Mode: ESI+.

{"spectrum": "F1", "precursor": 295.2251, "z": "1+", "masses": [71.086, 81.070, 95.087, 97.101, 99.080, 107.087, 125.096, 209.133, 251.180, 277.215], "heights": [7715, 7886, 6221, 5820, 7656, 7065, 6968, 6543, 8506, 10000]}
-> The ion is C18H31O3+. Confidence 1.00. Elutes at 3.8 min.

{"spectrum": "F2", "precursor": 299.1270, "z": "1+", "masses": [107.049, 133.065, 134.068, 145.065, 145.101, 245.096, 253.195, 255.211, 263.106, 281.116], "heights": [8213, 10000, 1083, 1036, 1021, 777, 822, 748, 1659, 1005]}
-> Level 3: C18H18O4 | [M+H]+ | Enterolactone or isomer | O=C1OCC(Cc2cccc(O)c2)C1Cc1cccc(O)c1. Elutes at 3.8 min.

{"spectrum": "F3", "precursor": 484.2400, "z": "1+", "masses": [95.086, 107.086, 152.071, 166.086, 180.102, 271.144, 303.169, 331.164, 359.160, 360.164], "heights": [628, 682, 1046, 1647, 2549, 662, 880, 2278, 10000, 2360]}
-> Likely formula C26H33N3O6 ([M+H]+, ion C26H34N3O6+). Class: Tetrapyrroles and derivatives. Confidence 0.90. Elutes at 3.7 min.

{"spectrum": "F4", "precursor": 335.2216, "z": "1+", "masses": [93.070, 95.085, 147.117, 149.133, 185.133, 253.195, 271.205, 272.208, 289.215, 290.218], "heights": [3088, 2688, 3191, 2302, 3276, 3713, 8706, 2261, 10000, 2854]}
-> Likely formula C20H30O4 ([M+H]+, ion C20H31O4+). Confidence 0.95. Elutes at 3.8 min.
Ranked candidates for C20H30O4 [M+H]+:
- 17% Agathic acid, C=C1CCC2C(C)(C(=O)O)CCCC2(C)C1CCC(C)=CC(=O)O
- 11% C=CC1(C)CC(O)C2(CCC3C(C)(C(=O)O)CCCC3(C)C2=O)C1
- 7% CC1(C(=O)O)CCCC2(C)C3CCC4CC3(CCC12)CC4C(=O)O
- 65% none of these

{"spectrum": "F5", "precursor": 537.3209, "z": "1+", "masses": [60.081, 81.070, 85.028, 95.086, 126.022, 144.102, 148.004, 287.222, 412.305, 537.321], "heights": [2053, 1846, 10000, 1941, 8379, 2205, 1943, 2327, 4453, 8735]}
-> Likely formula C25H48N2O8S ([M+H]+, ion C25H49N2O8S+). Confidence 0.94. Elutes at 3.8 min.
Ranked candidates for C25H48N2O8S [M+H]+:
- 21% C[N+](C)(C)CC(CC(=O)[O-])OC(=O)CCCCCCCCCCCCCCC(=O)NCCS(=O)(=O)O (in silico)
- 79% none of these

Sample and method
Organism or sample type: Mus musculus
MS platform: Q Exactive
Health: obstructive sleep apnea model
Material: feces
Method: RPLC positive mode Q Exactive
Time: age 12.5 weeks
Medium: high-fat diet
Genotype: Ldlr knockout
Treatment: intermittent hypoxia and hypercapnia
Data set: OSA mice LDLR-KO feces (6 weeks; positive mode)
